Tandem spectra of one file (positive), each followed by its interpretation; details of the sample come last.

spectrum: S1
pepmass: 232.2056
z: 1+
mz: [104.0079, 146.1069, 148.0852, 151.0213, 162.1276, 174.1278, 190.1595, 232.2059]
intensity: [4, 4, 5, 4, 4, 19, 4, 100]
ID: Ion formula C16H26N+; adduct and structure open. RT = 9.2 min.
Annotated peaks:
- m/z 162.1276 C11H16N+ (loss of C5H10)
- m/z 174.1278 C12H16N+ (loss of C4H10)
- m/z 190.1595 C13H20N+ (loss of C3H6)
- m/z 232.2059 C16H26N+ (precursor)

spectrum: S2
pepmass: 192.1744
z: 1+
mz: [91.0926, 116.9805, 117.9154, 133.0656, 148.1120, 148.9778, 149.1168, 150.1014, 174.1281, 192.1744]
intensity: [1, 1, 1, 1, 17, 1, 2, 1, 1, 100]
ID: Ion formula C13H22N+; adduct and structure open. RT = 9.2 min.
Annotated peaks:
- m/z 148.1120 C10H14N+ (loss of C3H8)
- m/z 192.1744 C13H22N+ (precursor)

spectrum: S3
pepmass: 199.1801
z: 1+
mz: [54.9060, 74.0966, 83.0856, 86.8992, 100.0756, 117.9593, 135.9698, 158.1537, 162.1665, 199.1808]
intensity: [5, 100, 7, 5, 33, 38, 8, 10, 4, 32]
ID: Ion C11H23N2O+, likely [M+H]+ of C11H22N2O; structure open. Likely class: Organic carbonic acids and derivatives. RT = 9.2 min.
Possible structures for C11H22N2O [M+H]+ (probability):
- 35% 3-cyclohexyl-1,1-diethylurea, CCN(CC)C(=O)NC1CCCCC1
- 65% none of these
Annotated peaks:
- m/z 74.0966 C4H12N+ (loss of C7H11NO)
- m/z 83.0856 C6H11+ (loss of C5H12N2O)
- m/z 100.0756 C5H10NO+ (loss of C6H13N)
- m/z 158.1537 C9H20NO+ (loss of C2H3N)
- m/z 199.1808 C11H23N2O+ (precursor)

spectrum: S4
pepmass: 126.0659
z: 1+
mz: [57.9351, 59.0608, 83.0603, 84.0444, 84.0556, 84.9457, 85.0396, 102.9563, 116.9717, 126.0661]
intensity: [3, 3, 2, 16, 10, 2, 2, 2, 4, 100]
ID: Ion C5H8N3O+, likely [M+H]+ of C5H7N3O; structure open. RT = 9.3 min.
Possible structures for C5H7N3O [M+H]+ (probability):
- 48% 2-amino-4-hydroxy-6-methylpyrimidine, Cc1cc(O)nc(N)n1
- 52% none of these
Annotated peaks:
- m/z 59.0608 C2H7N2+ (loss of C3HNO)
- m/z 83.0603 C4H7N2+ (loss of HNCO)
- m/z 84.0444 C4H6NO+ (loss of CH2N2)
- m/z 84.0556 C3H6N3+ (loss of C2H2O)
- m/z 85.0396 C3H5N2O+ (loss of C2H3N)
- m/z 126.0661 C5H8N3O+ (precursor)

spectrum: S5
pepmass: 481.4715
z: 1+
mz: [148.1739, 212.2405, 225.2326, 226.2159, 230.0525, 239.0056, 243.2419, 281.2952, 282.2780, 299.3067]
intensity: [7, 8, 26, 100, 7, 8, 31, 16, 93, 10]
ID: Ion C30H61N2O2+, likely [M+H]+ of C30H60N2O2; structure open. RT = 9.7 min.
Possible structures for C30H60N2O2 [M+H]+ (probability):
- 18% CCCCCCCCCCCCCCCC(=O)NCCNC(=O)CCCCCCCCCCC (in silico)
- 82% none of these
Annotated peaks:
- m/z 225.2326 C14H29N2+
- m/z 226.2159 C14H28NO+
- m/z 243.2419 C14H31N2O+
- m/z 281.2952 C18H37N2+
- m/z 282.2780 C18H36NO+ (loss of C12H25NO)

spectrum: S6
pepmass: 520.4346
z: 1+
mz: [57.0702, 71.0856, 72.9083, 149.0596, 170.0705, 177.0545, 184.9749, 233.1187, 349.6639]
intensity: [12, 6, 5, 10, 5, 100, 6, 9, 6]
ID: Ion C32H58NO4+, likely [M+NH4]+ of C32H54O4; structure open. RT = 10.0 min.
Annotated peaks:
- m/z 57.0702 C4H9+
- m/z 71.0856 C5H11+
- m/z 149.0596 C9H9O2+
- m/z 177.0545 C10H9O3+

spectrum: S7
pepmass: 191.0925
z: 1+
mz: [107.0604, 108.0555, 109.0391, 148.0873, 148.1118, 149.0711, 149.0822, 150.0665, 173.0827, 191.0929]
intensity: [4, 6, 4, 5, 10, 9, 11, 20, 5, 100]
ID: Ion formula C9H11N4O+; adduct and structure open. RT = 11.7 min.
Annotated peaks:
- m/z 107.0604 C6H7N2+ (loss of C3H4N2O)
- m/z 108.0555 C5H6N3+ (loss of C4H5NO)
- m/z 109.0391 C5H5N2O+ (loss of C4H6N2)
- m/z 148.0873 C8H10N3+ (loss of HNCO)
- m/z 149.0711 C8H9N2O+ (loss of CH2N2)
- m/z 149.0822 C7H9N4+ (loss of C2H2O)
- m/z 150.0665 C7H8N3O+ (loss of C2H3N)
- m/z 173.0827 C9H9N4+ (loss of H2O)
- m/z 191.0929 C9H11N4O+ (precursor)

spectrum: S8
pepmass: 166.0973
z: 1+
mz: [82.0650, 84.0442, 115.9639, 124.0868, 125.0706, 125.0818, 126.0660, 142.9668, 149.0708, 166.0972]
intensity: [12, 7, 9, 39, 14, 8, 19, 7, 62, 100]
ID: Ion formula C8H12N3O+; adduct and structure open. RT = 11.7 min.
Annotated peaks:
- m/z 82.0650 C5H8N+ (loss of C3H4N2O)
- m/z 84.0442 C4H6NO+ (loss of C4H6N2)
- m/z 124.0868 C6H10N3+ (loss of C2H2O)
- m/z 125.0706 C6H9N2O+ (loss of C2H3N)
- m/z 126.0660 C5H8N3O+ (loss of C3H4)
- m/z 149.0708 C8H9N2O+ (loss of NH3)
- m/z 166.0972 C8H12N3O+ (precursor)

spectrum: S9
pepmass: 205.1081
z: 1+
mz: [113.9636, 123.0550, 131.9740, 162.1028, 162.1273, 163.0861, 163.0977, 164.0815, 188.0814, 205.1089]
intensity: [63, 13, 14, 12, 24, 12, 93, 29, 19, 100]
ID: Ion formula C10H13N4O+; adduct and structure open. This ion alone may not settle the call. RT = 11.7 min.
Annotated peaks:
- m/z 123.0550 C6H7N2O+ (loss of C4H6N2)
- m/z 162.1028 C9H12N3+ (loss of HNCO)
- m/z 163.0861 C9H11N2O+ (loss of CH2N2)
- m/z 163.0977 C8H11N4+ (loss of C2H2O)
- m/z 164.0815 C8H10N3O+ (loss of C2H3N)
- m/z 188.0814 C10H10N3O+ (loss of NH3)
- m/z 205.1089 C10H13N4O+ (precursor)

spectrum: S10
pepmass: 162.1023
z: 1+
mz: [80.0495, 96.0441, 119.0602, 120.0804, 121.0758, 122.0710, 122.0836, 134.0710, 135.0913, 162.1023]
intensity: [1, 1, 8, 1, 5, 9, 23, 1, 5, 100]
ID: Ion formula C9H12N3+; adduct and structure open. RT = 11.7 min.
Annotated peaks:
- m/z 80.0495 C5H6N+ (loss of C4H6N2)
- m/z 119.0602 C7H7N2+ (loss of C2H5N)
- m/z 120.0804 C8H10N+ (loss of CH2N2)
- m/z 121.0758 C7H9N2+ (loss of C2H3N)
- m/z 122.0710 C6H8N3+ (loss of C3H4)
- m/z 122.0836 C7H10N2+•
- m/z 134.0710 C7H8N3+ (loss of C2H4)
- m/z 135.0913 C8H11N2+ (loss of HCN)
- m/z 162.1023 C9H12N3+ (precursor)

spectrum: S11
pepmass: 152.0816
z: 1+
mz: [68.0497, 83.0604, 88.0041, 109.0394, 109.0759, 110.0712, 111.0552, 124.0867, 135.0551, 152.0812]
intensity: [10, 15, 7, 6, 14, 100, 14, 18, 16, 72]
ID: Ion formula C7H10N3O+; adduct and structure open. RT = 11.7 min.
Annotated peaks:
- m/z 68.0497 C4H6N+ (loss of C3H4N2O)
- m/z 83.0604 C4H7N2+ (loss of C3H3NO)
- m/z 109.0394 C5H5N2O+ (loss of C2H5N)
- m/z 109.0759 C6H9N2+ (loss of HNCO)
- m/z 110.0712 C5H8N3+ (loss of C2H2O)
- m/z 111.0552 C5H7N2O+ (loss of C2H3N)
- m/z 124.0867 C6H10N3+ (loss of CO)
- m/z 135.0551 C7H7N2O+ (loss of NH3)
- m/z 152.0812 C7H10N3O+ (precursor)

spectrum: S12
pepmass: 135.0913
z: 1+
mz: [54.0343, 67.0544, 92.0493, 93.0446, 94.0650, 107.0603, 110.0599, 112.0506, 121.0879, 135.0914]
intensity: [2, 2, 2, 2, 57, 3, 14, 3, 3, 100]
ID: Ion formula C8H11N2+; adduct and structure open. RT = 11.7 min.
Annotated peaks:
- m/z 54.0343 C3H4N+ (loss of C5H7N)
- m/z 67.0544 C5H7+ (loss of C3H4N2)
- m/z 94.0650 C6H8N+ (loss of C2H3N)
- m/z 107.0603 C6H7N2+ (loss of C2H4)
- m/z 135.0914 C8H11N2+ (precursor)

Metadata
Species: Rattus
Acquired on: Q Exactive
Preparation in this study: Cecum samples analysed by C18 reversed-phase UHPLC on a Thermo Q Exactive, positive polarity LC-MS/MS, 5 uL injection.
Material: cecum
Method: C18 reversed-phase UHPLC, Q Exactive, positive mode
Data set: SEED - Rat Cecum
